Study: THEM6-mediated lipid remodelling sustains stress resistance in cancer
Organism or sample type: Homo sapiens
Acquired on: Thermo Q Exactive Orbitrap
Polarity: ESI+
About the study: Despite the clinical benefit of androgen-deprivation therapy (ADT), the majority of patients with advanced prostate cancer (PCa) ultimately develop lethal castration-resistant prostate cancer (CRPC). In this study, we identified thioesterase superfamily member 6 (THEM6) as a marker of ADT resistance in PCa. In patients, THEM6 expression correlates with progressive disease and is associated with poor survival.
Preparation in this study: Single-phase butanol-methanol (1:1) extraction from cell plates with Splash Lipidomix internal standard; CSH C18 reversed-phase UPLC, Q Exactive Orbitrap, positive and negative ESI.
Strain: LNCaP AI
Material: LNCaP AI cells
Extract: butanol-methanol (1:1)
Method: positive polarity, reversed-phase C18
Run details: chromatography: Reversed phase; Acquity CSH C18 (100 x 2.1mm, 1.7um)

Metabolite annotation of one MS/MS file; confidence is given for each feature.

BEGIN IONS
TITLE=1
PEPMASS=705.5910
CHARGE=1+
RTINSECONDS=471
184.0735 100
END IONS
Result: Composition C39H82N2O6P+; not identified further.
Peak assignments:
- m/z 184.0735 C5H15NO4P+

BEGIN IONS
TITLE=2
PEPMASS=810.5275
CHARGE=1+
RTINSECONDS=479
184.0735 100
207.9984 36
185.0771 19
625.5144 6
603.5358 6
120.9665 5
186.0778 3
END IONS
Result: Composition C42H78NNaO10P+; not identified further. Likely class: Glycerophospholipids. This ion alone may not settle the call.
Peak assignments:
- m/z 207.9984 C3H8NNaO6P+

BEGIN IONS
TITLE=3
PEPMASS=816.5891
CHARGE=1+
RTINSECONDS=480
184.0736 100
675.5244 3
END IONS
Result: Lipid: PC O-40:8 (C48H82NO7P, [M+H]+). Sum composition; the individual chains are not resolved.
Peak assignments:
- m/z 184.0736 C5H15NO4P+

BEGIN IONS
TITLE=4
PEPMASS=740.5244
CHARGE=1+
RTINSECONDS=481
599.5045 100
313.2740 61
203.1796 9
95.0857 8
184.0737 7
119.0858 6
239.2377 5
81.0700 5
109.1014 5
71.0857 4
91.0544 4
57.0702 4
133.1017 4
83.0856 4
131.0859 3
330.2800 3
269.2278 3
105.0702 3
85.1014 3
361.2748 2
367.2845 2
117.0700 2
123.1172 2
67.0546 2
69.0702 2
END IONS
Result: Composition C41H75NO8P+; not identified further.
Peak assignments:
- m/z 57.0702 C4H9+
- m/z 71.0857 C5H11+
- m/z 81.0700 C6H9+
- m/z 91.0544 C7H7+
- m/z 95.0857 C7H11+
- m/z 109.1014 C8H13+
- m/z 119.0858 C9H11+
- m/z 184.0737 C5H15NO4P+
- m/z 203.1796 C15H23+
- m/z 239.2377 C16H31O+
- m/z 313.2740 C19H37O3+
- m/z 599.5045 C39H67O4+

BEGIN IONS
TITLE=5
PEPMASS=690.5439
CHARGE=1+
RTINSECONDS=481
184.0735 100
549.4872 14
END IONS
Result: Lipid PC O-30:1 (C38H76NO7P, [M+H]+); chains and positions are not fixed.
Peak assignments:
- m/z 184.0735 C5H15NO4P+
- m/z 549.4872 C35H65O4+

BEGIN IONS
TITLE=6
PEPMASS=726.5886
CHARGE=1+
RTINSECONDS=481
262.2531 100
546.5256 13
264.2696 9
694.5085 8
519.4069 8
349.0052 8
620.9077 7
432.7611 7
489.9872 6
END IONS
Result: C42H80NO8+; most likely C42H79NO8 as [M+H]+. No structure assigned.
Peak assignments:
- m/z 262.2531 C18H32N+
- m/z 264.2696 C18H34N+
- m/z 546.5256 C36H68NO2+

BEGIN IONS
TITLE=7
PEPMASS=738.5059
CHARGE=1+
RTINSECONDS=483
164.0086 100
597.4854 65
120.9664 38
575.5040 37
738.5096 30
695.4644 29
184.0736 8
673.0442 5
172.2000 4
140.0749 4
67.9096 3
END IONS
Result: Composition C39H74NNaO8P+; not identified further. Likely class: Glycerophospholipids.
Peak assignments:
- m/z 164.0086 C2H8NNaO4P+
- m/z 597.4854 C37H66NaO4+
- m/z 695.4644 C37H69NaO8P+ (loss of C2H5N)
- m/z 738.5096 C39H74NNaO8P+ (precursor)

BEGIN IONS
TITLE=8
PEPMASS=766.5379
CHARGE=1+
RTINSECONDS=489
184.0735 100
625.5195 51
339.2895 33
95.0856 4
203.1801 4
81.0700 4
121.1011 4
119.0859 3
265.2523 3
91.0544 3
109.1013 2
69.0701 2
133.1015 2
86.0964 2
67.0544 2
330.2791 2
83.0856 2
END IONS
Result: Composition C43H77NO8P+; not identified further. Likely class: Glycerophospholipids.
Peak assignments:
- m/z 81.0700 C6H9+
- m/z 95.0856 C7H11+
- m/z 184.0735 C5H15NO4P+
- m/z 203.1801 C15H23+
- m/z 339.2895 C21H39O3+
- m/z 625.5195 C41H69O4+

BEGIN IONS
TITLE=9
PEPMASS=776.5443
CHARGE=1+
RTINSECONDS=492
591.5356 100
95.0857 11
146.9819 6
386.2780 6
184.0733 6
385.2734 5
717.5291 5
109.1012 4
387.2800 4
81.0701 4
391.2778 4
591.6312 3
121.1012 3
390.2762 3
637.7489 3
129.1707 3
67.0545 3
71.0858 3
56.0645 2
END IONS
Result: Composition C41H79NO10P+; not identified further. Likely class: Glycerophospholipids.
Peak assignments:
- m/z 95.0857 C7H11+
- m/z 109.1012 C8H13+
- m/z 184.0733 C5H15NO4P+
- m/z 591.5356 C38H71O4+

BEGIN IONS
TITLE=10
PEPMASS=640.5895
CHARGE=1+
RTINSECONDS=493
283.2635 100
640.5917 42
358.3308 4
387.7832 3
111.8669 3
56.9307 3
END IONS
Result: Composition C39H78NO5+; not identified further.
Peak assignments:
- m/z 283.2635 C18H35O2+
- m/z 640.5917 C39H78NO5+ (precursor)

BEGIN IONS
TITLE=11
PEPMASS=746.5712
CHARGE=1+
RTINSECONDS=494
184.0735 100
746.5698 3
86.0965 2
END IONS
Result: C41H81NO8P+; most likely C41H80NO8P as [M+H]+. No structure assigned.
Peak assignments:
- m/z 184.0735 C5H15NO4P+
- m/z 746.5698 C41H81NO8P+ (precursor)

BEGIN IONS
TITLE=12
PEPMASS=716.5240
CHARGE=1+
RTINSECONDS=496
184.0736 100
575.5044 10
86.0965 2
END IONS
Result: Composition C39H75NO8P+; not identified further. Likely class: Glycerophospholipids.
Peak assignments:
- m/z 184.0736 C5H15NO4P+
- m/z 575.5044 C37H67O4+

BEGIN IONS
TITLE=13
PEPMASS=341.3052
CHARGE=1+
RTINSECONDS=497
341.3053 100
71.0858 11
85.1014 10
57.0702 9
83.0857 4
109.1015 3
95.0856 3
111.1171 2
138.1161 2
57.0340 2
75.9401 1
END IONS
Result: Composition C21H41O3+; not identified further. Likely class: Glycerolipids. Possibly formed in the source.
Peak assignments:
- m/z 57.0340 C3H5O+
- m/z 57.0702 C4H9+
- m/z 71.0858 C5H11+
- m/z 83.0857 C6H11+
- m/z 85.1014 C6H13+
- m/z 95.0856 C7H11+
- m/z 109.1015 C8H13+
- m/z 111.1171 C8H15+
- m/z 341.3053 C21H41O3+ (precursor)

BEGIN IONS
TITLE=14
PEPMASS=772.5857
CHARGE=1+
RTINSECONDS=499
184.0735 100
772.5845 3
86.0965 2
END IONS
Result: C43H83NO8P+; most likely C43H82NO8P as [M+H]+. No structure assigned. Likely class: Glycerophospholipids.
Peak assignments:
- m/z 184.0735 C5H15NO4P+
- m/z 772.5845 C43H83NO8P+ (precursor)

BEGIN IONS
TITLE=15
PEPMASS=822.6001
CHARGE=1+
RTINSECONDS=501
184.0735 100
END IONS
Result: Composition C47H85NO8P+; not identified further. Likely class: Glycerophospholipids.
Peak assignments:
- m/z 184.0735 C5H15NO4P+

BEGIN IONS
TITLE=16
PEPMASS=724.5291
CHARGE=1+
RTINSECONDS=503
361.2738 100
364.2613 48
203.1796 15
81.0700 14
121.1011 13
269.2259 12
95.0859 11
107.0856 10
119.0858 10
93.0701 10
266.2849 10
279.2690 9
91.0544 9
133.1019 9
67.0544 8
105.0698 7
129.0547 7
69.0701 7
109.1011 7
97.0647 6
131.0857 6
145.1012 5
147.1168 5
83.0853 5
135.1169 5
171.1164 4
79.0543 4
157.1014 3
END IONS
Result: Composition C41H75NO7P+; not identified further. Likely class: Glycerophospholipids.
Peak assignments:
- m/z 67.0544 C5H7+
- m/z 69.0701 C5H9+
- m/z 79.0543 C6H7+
- m/z 81.0700 C6H9+
- m/z 83.0853 C6H11+
- m/z 91.0544 C7H7+
- m/z 93.0701 C7H9+
- m/z 95.0859 C7H11+
- m/z 97.0647 C6H9O+
- m/z 105.0698 C8H9+
- m/z 107.0856 C8H11+
- m/z 109.1011 C8H13+
- m/z 119.0858 C9H11+
- m/z 121.1011 C9H13+
- m/z 129.0547 C6H9O3+
- m/z 131.0857 C10H11+
- m/z 133.1019 C10H13+
- m/z 135.1169 C10H15+
- m/z 145.1012 C11H13+
- m/z 147.1168 C11H15+
- m/z 171.1164 C13H15+
- m/z 203.1796 C15H23+
- m/z 266.2849 C18H36N+
- m/z 269.2259 C20H29+
- m/z 279.2690 C19H35O+
- m/z 361.2738 C23H37O3+
- m/z 364.2613 C18H39NO4P+

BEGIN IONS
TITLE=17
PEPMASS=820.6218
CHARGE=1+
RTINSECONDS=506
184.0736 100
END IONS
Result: Level 3: PC O-40:6 | C48H86NO7P | [M+H]+.
Peak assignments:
- m/z 184.0736 C5H15NO4P+

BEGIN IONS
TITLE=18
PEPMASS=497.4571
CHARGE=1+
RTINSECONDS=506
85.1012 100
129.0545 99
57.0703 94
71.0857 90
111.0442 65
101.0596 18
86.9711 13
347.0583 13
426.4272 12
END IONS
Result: Composition C31H61O4+; not identified further. Likely class: Fatty Acyls.
Peak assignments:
- m/z 57.0703 C4H9+
- m/z 71.0857 C5H11+
- m/z 85.1012 C6H13+
- m/z 101.0596 C5H9O2+
- m/z 111.0442 C6H7O2+
- m/z 129.0545 C6H9O3+

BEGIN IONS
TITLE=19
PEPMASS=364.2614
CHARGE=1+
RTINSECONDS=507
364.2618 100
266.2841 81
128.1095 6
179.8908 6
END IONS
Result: Composition C18H39NO4P+; not identified further.
Peak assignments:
- m/z 266.2841 C18H36N+ (loss of H3PO4)
- m/z 364.2618 C18H39NO4P+ (precursor)

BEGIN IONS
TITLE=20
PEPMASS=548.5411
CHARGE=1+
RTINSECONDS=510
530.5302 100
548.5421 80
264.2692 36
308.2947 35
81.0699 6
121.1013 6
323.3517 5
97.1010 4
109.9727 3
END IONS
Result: Composition C36H70NO2+; not identified further.
Peak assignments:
- m/z 81.0699 C6H9+
- m/z 121.1013 C9H13+
- m/z 264.2692 C18H34N+
- m/z 308.2947 C20H38NO+
- m/z 530.5302 C36H68NO+ (loss of H2O)
- m/z 548.5421 C36H70NO2+ (precursor)

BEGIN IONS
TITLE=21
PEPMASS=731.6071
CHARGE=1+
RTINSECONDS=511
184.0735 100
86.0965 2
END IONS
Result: Composition C41H84N2O6P+; not identified further. Likely class: Sphingolipids.
Peak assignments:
- m/z 184.0735 C5H15NO4P+

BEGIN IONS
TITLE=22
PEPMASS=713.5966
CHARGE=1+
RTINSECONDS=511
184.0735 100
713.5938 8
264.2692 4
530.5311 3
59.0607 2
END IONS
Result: Composition C41H82N2O5P+; not identified further.
Peak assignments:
- m/z 184.0735 C5H15NO4P+
- m/z 713.5938 C41H82N2O5P+ (precursor)
